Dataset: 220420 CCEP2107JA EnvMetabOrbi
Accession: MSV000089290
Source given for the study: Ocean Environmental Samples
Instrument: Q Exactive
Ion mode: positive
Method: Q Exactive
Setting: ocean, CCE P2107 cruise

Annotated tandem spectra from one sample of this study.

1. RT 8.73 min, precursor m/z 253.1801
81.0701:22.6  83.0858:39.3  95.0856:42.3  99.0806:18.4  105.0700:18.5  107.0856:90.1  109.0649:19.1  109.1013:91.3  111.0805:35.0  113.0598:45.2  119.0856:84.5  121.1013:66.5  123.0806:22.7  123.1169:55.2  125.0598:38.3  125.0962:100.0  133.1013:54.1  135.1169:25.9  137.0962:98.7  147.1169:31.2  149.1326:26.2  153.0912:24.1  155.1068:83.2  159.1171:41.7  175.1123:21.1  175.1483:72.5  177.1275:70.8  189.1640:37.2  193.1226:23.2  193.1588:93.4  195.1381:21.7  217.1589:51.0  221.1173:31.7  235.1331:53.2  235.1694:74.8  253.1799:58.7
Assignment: Ion formula C15H25O3+; adduct and structure open.
Assigned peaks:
81.0701 = C6H9+
83.0858 = C6H11+
95.0856 = C7H11+
99.0806 = C6H11O+
105.0700 = C8H9+
107.0856 = C8H11+
109.0649 = C7H9O+
109.1013 = C8H13+
111.0805 = C7H11O+
113.0598 = C6H9O2+
119.0856 = C9H11+
121.1013 = C9H13+
123.0806 = C8H11O+
123.1169 = C9H15+
125.0598 = C7H9O2+
125.0962 = C8H13O+
133.1013 = C10H13+
135.1169 = C10H15+
137.0962 = C9H13O+
147.1169 = C11H15+
149.1326 = C11H17+
153.0912 = C9H13O2+
155.1068 = C9H15O2+
159.1171 = C12H15+
175.1123 = C12H15O+
175.1483 = C13H19+
177.1275 = C12H17O+
189.1640 = C14H21+
193.1226 = C12H17O2+
193.1588 = C13H21O+
195.1381 = C12H19O2+
217.1589 = C15H21O+
235.1694 = C15H23O2+
253.1799 = C15H25O3+ precursor

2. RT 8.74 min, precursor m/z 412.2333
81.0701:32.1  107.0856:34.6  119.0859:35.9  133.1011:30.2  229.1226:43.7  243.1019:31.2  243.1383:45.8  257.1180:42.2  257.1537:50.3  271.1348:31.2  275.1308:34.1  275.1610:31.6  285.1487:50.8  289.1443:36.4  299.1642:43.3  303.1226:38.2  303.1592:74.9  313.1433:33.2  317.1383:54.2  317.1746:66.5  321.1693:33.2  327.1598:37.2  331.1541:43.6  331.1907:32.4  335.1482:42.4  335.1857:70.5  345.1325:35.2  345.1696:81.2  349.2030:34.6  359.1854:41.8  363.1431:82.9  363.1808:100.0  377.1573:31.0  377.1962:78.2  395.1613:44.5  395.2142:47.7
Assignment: Likely formula C21H30O7 ([M+NH4]+, ion C21H34NO7+).
Assigned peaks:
81.0701 = C6H9+
107.0856 = C8H11+
119.0859 = C9H11+
133.1011 = C10H13+
285.1487 = C18H21O3+
299.1642 = C19H23O3+
303.1592 = C18H23O4+
313.1433 = C19H21O4+
317.1383 = C18H21O5+
317.1746 = C19H25O4+
321.1693 = C18H25O5+
327.1598 = C20H23O4+
331.1541 = C19H23O5+
331.1907 = C20H27O4+
335.1857 = C19H27O5+
345.1696 = C20H25O5+
359.1854 = C21H27O5+
363.1808 = C20H27O6+
377.1962 = C21H29O6+

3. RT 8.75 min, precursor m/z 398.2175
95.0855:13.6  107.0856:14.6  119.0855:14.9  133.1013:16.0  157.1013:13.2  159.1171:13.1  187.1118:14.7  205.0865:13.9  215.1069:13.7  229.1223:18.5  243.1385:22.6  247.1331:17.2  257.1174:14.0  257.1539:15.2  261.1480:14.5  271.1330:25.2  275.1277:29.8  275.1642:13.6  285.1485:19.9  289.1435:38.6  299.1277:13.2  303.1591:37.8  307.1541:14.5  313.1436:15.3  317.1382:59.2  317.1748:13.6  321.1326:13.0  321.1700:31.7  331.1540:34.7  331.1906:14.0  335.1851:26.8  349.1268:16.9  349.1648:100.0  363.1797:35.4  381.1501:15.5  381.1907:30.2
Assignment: Likely formula C20H28O7 ([M+NH4]+, ion C20H32NO7+).
Assigned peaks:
95.0855 = C7H11+
107.0856 = C8H11+
119.0855 = C9H11+
133.1013 = C10H13+
157.1013 = C12H13+
159.1171 = C12H15+
187.1118 = C13H15O+
205.0865 = C12H13O3+
215.1069 = C14H15O2+
247.1331 = C15H19O3+
257.1539 = C17H21O2+
261.1480 = C16H21O3+
271.1330 = C17H19O3+
275.1642 = C17H23O3+
285.1485 = C18H21O3+
289.1435 = C17H21O4+
299.1277 = C18H19O4+
303.1591 = C18H23O4+
307.1541 = C17H23O5+
313.1436 = C19H21O4+
317.1382 = C18H21O5+
317.1748 = C19H25O4+
321.1326 = C17H21O6+
321.1700 = C18H25O5+
331.1540 = C19H23O5+
335.1851 = C19H27O5+
349.1648 = C19H25O6+
363.1797 = C20H27O6+
381.1907 = C20H29O7+

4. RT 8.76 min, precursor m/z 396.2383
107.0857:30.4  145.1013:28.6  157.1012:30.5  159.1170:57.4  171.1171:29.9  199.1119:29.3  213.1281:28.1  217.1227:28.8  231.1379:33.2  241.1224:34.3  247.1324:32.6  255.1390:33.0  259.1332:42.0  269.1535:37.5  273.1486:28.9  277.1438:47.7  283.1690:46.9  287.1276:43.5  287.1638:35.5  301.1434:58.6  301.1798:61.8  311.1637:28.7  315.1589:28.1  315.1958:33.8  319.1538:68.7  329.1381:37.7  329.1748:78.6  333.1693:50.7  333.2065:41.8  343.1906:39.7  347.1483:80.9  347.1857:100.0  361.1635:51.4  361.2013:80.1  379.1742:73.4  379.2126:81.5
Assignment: Likely formula C21H30O6 ([M+NH4]+, ion C21H34NO6+).
Assigned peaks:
107.0857 = C8H11+
145.1013 = C11H13+
157.1012 = C12H13+
159.1170 = C12H15+
171.1171 = C13H15+
199.1119 = C14H15O+
213.1281 = C15H17O+
217.1227 = C14H17O2+
231.1379 = C15H19O2+
247.1324 = C15H19O3+
269.1535 = C18H21O2+
277.1438 = C16H21O4+
283.1690 = C19H23O2+
287.1638 = C18H23O3+
301.1434 = C18H21O4+
301.1798 = C19H25O3+
311.1637 = C20H23O3+
315.1589 = C19H23O4+
315.1958 = C20H27O3+
319.1538 = C18H23O5+
329.1748 = C20H25O4+
333.1693 = C19H25O5+
333.2065 = C20H29O4+
343.1906 = C21H27O4+
347.1857 = C20H27O5+
361.2013 = C21H29O5+
379.2126 = C21H31O6+

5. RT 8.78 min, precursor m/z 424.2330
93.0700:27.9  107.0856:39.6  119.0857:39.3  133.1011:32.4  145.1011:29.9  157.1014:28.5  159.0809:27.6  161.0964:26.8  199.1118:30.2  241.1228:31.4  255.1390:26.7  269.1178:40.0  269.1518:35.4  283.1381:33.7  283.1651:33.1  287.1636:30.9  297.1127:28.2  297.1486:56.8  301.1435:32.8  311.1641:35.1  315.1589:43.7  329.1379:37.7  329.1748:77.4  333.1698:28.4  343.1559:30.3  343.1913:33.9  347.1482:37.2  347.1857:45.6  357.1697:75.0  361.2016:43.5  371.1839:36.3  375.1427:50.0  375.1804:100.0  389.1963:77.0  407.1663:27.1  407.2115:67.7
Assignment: Likely formula C22H30O7 ([M+NH4]+, ion C22H34NO7+).
Assigned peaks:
93.0700 = C7H9+
107.0856 = C8H11+
119.0857 = C9H11+
133.1011 = C10H13+
145.1011 = C11H13+
157.1014 = C12H13+
159.0809 = C11H11O+
161.0964 = C11H13O+
199.1118 = C14H15O+
287.1636 = C18H23O3+
297.1486 = C19H21O3+
311.1641 = C20H23O3+
315.1589 = C19H23O4+
329.1379 = C19H21O5+
329.1748 = C20H25O4+
333.1698 = C19H25O5+
343.1913 = C21H27O4+
347.1857 = C20H27O5+
357.1697 = C21H25O5+
361.2016 = C21H29O5+
375.1804 = C21H27O6+
389.1963 = C22H29O6+

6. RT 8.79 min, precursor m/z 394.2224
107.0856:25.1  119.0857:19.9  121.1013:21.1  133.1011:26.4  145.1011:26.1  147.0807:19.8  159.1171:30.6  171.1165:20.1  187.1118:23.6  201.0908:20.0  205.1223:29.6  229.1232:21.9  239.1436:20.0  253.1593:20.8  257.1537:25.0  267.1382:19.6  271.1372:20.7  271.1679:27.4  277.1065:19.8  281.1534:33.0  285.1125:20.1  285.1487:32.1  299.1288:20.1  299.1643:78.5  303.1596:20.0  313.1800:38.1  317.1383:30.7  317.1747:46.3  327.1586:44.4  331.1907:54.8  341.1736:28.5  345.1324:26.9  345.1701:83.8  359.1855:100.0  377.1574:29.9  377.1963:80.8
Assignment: Likely formula C21H28O6 ([M+NH4]+, ion C21H32NO6+).
Assigned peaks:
107.0856 = C8H11+
119.0857 = C9H11+
121.1013 = C9H13+
133.1011 = C10H13+
145.1011 = C11H13+
147.0807 = C10H11O+
159.1171 = C12H15+
171.1165 = C13H15+
187.1118 = C13H15O+
201.0908 = C13H13O2+
205.1223 = C13H17O2+
229.1232 = C15H17O2+
253.1593 = C18H21O+
257.1537 = C17H21O2+
267.1382 = C18H19O2+
277.1065 = C15H17O5+
281.1534 = C19H21O2+
285.1487 = C18H21O3+
299.1288 = C18H19O4+
299.1643 = C19H23O3+
303.1596 = C18H23O4+
313.1800 = C20H25O3+
317.1383 = C18H21O5+
317.1747 = C19H25O4+
327.1586 = C20H23O4+
331.1907 = C20H27O4+
345.1701 = C20H25O5+
359.1855 = C21H27O5+
377.1963 = C21H29O6+

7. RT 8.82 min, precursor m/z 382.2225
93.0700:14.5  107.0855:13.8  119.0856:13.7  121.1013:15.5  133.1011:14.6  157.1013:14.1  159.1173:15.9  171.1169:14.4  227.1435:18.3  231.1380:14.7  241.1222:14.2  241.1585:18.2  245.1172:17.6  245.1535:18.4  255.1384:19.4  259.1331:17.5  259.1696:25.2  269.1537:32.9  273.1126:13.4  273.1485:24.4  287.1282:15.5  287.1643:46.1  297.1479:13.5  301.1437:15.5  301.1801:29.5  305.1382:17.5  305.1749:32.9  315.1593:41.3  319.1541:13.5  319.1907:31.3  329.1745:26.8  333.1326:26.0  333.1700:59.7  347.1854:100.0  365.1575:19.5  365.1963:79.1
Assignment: Likely formula C20H28O6 ([M+NH4]+, ion C20H32NO6+).
Assigned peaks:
93.0700 = C7H9+
107.0855 = C8H11+
119.0856 = C9H11+
121.1013 = C9H13+
133.1011 = C10H13+
157.1013 = C12H13+
159.1173 = C12H15+
171.1169 = C13H15+
231.1380 = C15H19O2+
241.1585 = C17H21O+
245.1535 = C16H21O2+
255.1384 = C17H19O2+
259.1696 = C17H23O2+
269.1537 = C18H21O2+
273.1485 = C17H21O3+
287.1282 = C17H19O4+
287.1643 = C18H23O3+
297.1479 = C19H21O3+
301.1437 = C18H21O4+
301.1801 = C19H25O3+
305.1382 = C17H21O5+
305.1749 = C18H25O4+
315.1593 = C19H23O4+
319.1541 = C18H23O5+
319.1907 = C19H27O4+
329.1745 = C20H25O4+
333.1700 = C19H25O5+
347.1854 = C20H27O5+
365.1963 = C20H29O6+

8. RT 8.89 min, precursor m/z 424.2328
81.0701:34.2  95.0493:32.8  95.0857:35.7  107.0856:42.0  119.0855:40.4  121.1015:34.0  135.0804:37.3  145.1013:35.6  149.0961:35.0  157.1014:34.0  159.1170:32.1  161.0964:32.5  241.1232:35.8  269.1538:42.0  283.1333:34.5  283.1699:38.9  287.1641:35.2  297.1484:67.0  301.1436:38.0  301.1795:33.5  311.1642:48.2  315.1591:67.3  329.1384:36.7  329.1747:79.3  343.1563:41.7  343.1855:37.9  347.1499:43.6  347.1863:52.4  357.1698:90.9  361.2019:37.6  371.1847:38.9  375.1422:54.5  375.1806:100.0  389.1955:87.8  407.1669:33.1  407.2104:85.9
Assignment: Likely formula C22H30O7 ([M+NH4]+, ion C22H34NO7+).
Assigned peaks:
81.0701 = C6H9+
95.0493 = C6H7O+
95.0857 = C7H11+
107.0856 = C8H11+
119.0855 = C9H11+
121.1015 = C9H13+
135.0804 = C9H11O+
145.1013 = C11H13+
149.0961 = C10H13O+
157.1014 = C12H13+
159.1170 = C12H15+
161.0964 = C11H13O+
283.1699 = C19H23O2+
287.1641 = C18H23O3+
297.1484 = C19H21O3+
301.1795 = C19H25O3+
311.1642 = C20H23O3+
315.1591 = C19H23O4+
329.1384 = C19H21O5+
329.1747 = C20H25O4+
347.1499 = C19H23O6+
347.1863 = C20H27O5+
357.1698 = C21H25O5+
361.2019 = C21H29O5+
371.1847 = C22H27O5+
375.1806 = C21H27O6+
389.1955 = C22H29O6+

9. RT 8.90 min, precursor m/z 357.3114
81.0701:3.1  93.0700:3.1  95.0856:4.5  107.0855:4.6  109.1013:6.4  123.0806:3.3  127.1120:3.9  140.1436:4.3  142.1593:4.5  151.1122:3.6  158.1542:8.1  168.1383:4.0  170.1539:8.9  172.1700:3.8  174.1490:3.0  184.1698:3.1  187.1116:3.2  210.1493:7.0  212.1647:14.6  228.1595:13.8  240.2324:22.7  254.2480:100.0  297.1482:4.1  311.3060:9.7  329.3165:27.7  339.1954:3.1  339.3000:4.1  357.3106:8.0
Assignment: Likely formula C20H40N2O3 ([M+H]+, ion C20H41N2O3+).
Assigned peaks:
95.0856 = C7H11+
107.0855 = C8H11+
109.1013 = C8H13+
140.1436 = C9H18N+
142.1593 = C9H20N+
158.1542 = C9H20NO+
168.1383 = C10H18NO+
170.1539 = C10H20NO+
212.1647 = C12H22NO2+
228.1595 = C12H22NO3+
240.2324 = C15H30NO+
254.2480 = C16H32NO+
311.3060 = C19H39N2O+
329.3165 = C19H41N2O2+
339.3000 = C20H39N2O2+
357.3106 = C20H41N2O3+ precursor

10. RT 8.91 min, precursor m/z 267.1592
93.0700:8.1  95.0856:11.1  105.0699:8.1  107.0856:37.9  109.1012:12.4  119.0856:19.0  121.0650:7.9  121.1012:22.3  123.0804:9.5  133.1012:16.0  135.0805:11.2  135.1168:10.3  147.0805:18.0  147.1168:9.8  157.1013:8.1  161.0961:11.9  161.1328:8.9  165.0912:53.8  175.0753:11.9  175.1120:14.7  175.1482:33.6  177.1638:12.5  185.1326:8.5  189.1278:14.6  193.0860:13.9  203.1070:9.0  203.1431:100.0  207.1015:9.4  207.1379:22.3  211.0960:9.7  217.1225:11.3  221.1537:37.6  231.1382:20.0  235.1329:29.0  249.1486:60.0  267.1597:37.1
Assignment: Ion formula C15H23O4+; adduct and structure open. Likely class: Prenol lipids.
Assigned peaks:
93.0700 = C7H9+
95.0856 = C7H11+
105.0699 = C8H9+
107.0856 = C8H11+
109.1012 = C8H13+
119.0856 = C9H11+
121.0650 = C8H9O+
121.1012 = C9H13+
123.0804 = C8H11O+
133.1012 = C10H13+
135.0805 = C9H11O+
135.1168 = C10H15+
147.0805 = C10H11O+
147.1168 = C11H15+
157.1013 = C12H13+
161.0961 = C11H13O+
161.1328 = C12H17+
165.0912 = C10H13O2+
175.1120 = C12H15O+
175.1482 = C13H19+
177.1638 = C13H21+
185.1326 = C14H17+
189.1278 = C13H17O+
193.0860 = C11H13O3+
203.1070 = C13H15O2+
203.1431 = C14H19O+
207.1015 = C12H15O3+
207.1379 = C13H19O2+
211.0960 = C11H15O4+
217.1225 = C14H17O2+
221.1537 = C14H21O2+
231.1382 = C15H19O2+
235.1329 = C14H19O3+
249.1486 = C15H21O3+
267.1597 = C15H23O4+ precursor

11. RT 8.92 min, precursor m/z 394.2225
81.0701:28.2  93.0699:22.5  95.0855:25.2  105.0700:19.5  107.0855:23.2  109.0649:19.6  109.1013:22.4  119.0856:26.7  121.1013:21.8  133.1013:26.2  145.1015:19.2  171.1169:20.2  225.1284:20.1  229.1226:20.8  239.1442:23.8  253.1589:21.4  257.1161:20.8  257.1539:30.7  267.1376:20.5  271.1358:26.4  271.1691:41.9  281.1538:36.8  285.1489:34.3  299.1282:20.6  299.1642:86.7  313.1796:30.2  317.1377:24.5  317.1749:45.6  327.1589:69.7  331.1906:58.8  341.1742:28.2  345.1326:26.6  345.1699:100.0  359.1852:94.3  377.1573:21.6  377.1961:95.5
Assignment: Likely formula C21H28O6 ([M+NH4]+, ion C21H32NO6+).
Assigned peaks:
81.0701 = C6H9+
93.0699 = C7H9+
95.0855 = C7H11+
105.0700 = C8H9+
107.0855 = C8H11+
109.0649 = C7H9O+
109.1013 = C8H13+
119.0856 = C9H11+
121.1013 = C9H13+
133.1013 = C10H13+
145.1015 = C11H13+
171.1169 = C13H15+
229.1226 = C15H17O2+
253.1589 = C18H21O+
257.1539 = C17H21O2+
267.1376 = C18H19O2+
271.1691 = C18H23O2+
281.1538 = C19H21O2+
285.1489 = C18H21O3+
299.1282 = C18H19O4+
299.1642 = C19H23O3+
313.1796 = C20H25O3+
317.1749 = C19H25O4+
327.1589 = C20H23O4+
331.1906 = C20H27O4+
341.1742 = C21H25O4+
345.1699 = C20H25O5+
359.1852 = C21H27O5+
377.1961 = C21H29O6+

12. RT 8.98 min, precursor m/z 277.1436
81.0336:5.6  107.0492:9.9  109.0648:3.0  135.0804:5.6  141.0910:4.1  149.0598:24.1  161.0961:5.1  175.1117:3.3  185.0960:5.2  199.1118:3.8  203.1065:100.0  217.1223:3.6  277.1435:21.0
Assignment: Ion formula C16H21O4+; adduct and structure open.
Assigned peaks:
81.0336 = C5H5O+
107.0492 = C7H7O+
135.0804 = C9H11O+
141.0910 = C8H13O2+
149.0598 = C9H9O2+
161.0961 = C11H13O+
185.0960 = C13H13O+
203.1065 = C13H15O2+
277.1435 = C16H21O4+ precursor

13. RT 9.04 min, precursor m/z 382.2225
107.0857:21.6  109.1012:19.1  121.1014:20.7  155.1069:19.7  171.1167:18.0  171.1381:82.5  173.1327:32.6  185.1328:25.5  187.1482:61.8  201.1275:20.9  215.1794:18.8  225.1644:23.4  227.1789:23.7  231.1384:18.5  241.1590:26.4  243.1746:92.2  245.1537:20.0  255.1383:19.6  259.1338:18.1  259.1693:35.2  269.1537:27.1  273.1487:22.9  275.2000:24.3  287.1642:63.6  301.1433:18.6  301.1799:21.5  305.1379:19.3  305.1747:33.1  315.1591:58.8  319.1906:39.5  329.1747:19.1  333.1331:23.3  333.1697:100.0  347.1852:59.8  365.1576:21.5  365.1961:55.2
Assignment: Likely formula C20H28O6 ([M+NH4]+, ion C20H32NO6+).
Assigned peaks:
107.0857 = C8H11+
109.1012 = C8H13+
121.1014 = C9H13+
155.1069 = C9H15O2+
171.1167 = C13H15+
171.1381 = C10H19O2+
173.1327 = C13H17+
185.1328 = C14H17+
187.1482 = C14H19+
201.1275 = C14H17O+
215.1794 = C16H23+
225.1644 = C17H21+
227.1789 = C17H23+
231.1384 = C15H19O2+
241.1590 = C17H21O+
243.1746 = C17H23O+
245.1537 = C16H21O2+
255.1383 = C17H19O2+
259.1693 = C17H23O2+
269.1537 = C18H21O2+
273.1487 = C17H21O3+
275.2000 = C18H27O2+
287.1642 = C18H23O3+
301.1433 = C18H21O4+
301.1799 = C19H25O3+
305.1379 = C17H21O5+
305.1747 = C18H25O4+
315.1591 = C19H23O4+
319.1906 = C19H27O4+
329.1747 = C20H25O4+
333.1697 = C19H25O5+
347.1852 = C20H27O5+
365.1961 = C20H29O6+

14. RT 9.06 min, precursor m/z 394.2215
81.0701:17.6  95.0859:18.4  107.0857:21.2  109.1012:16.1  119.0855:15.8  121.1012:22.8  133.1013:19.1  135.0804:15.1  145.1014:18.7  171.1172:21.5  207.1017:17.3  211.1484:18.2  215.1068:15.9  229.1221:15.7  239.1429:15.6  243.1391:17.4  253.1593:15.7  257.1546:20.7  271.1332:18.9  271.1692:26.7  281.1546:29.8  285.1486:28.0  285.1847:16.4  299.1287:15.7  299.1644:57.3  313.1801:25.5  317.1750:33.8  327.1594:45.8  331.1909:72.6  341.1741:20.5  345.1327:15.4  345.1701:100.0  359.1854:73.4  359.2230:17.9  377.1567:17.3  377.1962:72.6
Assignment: Likely formula C21H28O6 ([M+NH4]+, ion C21H32NO6+).
Assigned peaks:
81.0701 = C6H9+
95.0859 = C7H11+
107.0857 = C8H11+
109.1012 = C8H13+
119.0855 = C9H11+
121.1012 = C9H13+
133.1013 = C10H13+
135.0804 = C9H11O+
145.1014 = C11H13+
171.1172 = C13H15+
207.1017 = C12H15O3+
211.1484 = C16H19+
215.1068 = C14H15O2+
229.1221 = C15H17O2+
243.1391 = C16H19O2+
253.1593 = C18H21O+
257.1546 = C17H21O2+
271.1692 = C18H23O2+
281.1546 = C19H21O2+
285.1486 = C18H21O3+
285.1847 = C19H25O2+
299.1287 = C18H19O4+
299.1644 = C19H23O3+
313.1801 = C20H25O3+
317.1750 = C19H25O4+
327.1594 = C20H23O4+
331.1909 = C20H27O4+
341.1741 = C21H25O4+
345.1701 = C20H25O5+
359.1854 = C21H27O5+
377.1962 = C21H29O6+

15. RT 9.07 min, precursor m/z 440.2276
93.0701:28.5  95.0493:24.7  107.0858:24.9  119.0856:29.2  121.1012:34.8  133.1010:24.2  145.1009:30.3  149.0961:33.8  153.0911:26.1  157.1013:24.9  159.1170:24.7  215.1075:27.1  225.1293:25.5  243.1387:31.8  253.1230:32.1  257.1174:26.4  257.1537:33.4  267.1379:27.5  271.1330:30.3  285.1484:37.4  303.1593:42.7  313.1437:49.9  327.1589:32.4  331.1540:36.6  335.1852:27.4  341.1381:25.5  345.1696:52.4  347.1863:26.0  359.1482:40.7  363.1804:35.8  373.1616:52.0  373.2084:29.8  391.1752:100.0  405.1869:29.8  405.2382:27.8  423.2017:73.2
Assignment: Likely formula C22H30O8 ([M+NH4]+, ion C22H34NO8+).
Assigned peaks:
93.0701 = C7H9+
95.0493 = C6H7O+
107.0858 = C8H11+
119.0856 = C9H11+
121.1012 = C9H13+
133.1010 = C10H13+
145.1009 = C11H13+
149.0961 = C10H13O+
153.0911 = C9H13O2+
157.1013 = C12H13+
159.1170 = C12H15+
215.1075 = C14H15O2+
243.1387 = C16H19O2+
257.1537 = C17H21O2+
303.1593 = C18H23O4+
313.1437 = C19H21O4+
327.1589 = C20H23O4+
331.1540 = C19H23O5+
335.1852 = C19H27O5+
341.1381 = C20H21O5+
345.1696 = C20H25O5+
347.1863 = C20H27O5+
359.1482 = C20H23O6+
363.1804 = C20H27O6+
391.1752 = C21H27O7+
423.2017 = C22H31O8+

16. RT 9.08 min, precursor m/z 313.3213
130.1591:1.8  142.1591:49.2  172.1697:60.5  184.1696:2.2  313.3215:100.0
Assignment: Likely formula C19H40N2O ([M+H]+, ion C19H41N2O+).
Assigned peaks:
142.1591 = C9H20N+
172.1697 = C10H22NO+
313.3215 = C19H41N2O+ precursor
Candidates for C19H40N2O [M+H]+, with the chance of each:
CCCCCCCCNCCC(=O)NCCCCCCCC (in silico) (10%)
other (90%)

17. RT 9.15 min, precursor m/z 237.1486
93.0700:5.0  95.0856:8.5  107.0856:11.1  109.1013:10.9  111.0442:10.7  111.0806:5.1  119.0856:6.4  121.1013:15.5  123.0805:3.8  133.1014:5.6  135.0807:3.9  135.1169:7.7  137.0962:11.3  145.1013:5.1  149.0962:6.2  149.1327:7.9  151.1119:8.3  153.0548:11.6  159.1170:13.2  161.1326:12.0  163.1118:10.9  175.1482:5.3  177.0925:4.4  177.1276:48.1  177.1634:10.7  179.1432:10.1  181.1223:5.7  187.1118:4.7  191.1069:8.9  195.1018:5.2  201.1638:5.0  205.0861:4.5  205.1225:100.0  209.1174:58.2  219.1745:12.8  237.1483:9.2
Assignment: Ion formula C14H21O3+; adduct and structure open.
Assigned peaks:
93.0700 = C7H9+
95.0856 = C7H11+
107.0856 = C8H11+
109.1013 = C8H13+
111.0442 = C6H7O2+
111.0806 = C7H11O+
119.0856 = C9H11+
121.1013 = C9H13+
133.1014 = C10H13+
135.1169 = C10H15+
137.0962 = C9H13O+
145.1013 = C11H13+
149.0962 = C10H13O+
149.1327 = C11H17+
151.1119 = C10H15O+
153.0548 = C8H9O3+
159.1170 = C12H15+
161.1326 = C12H17+
163.1118 = C11H15O+
175.1482 = C13H19+
177.1276 = C12H17O+
179.1432 = C12H19O+
181.1223 = C11H17O2+
187.1118 = C13H15O+
191.1069 = C12H15O2+
195.1018 = C11H15O3+
205.1225 = C13H17O2+
209.1174 = C12H17O3+
237.1483 = C14H21O3+ precursor

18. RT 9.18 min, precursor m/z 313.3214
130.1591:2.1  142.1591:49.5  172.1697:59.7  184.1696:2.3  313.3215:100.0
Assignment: Likely formula C19H40N2O ([M+H]+, ion C19H41N2O+).
Assigned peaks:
142.1591 = C9H20N+
172.1697 = C10H22NO+
313.3215 = C19H41N2O+ precursor
Candidates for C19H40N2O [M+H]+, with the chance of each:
CCCCCCCCNCCC(=O)NCCCCCCCC (in silico) (10%)
other (90%)
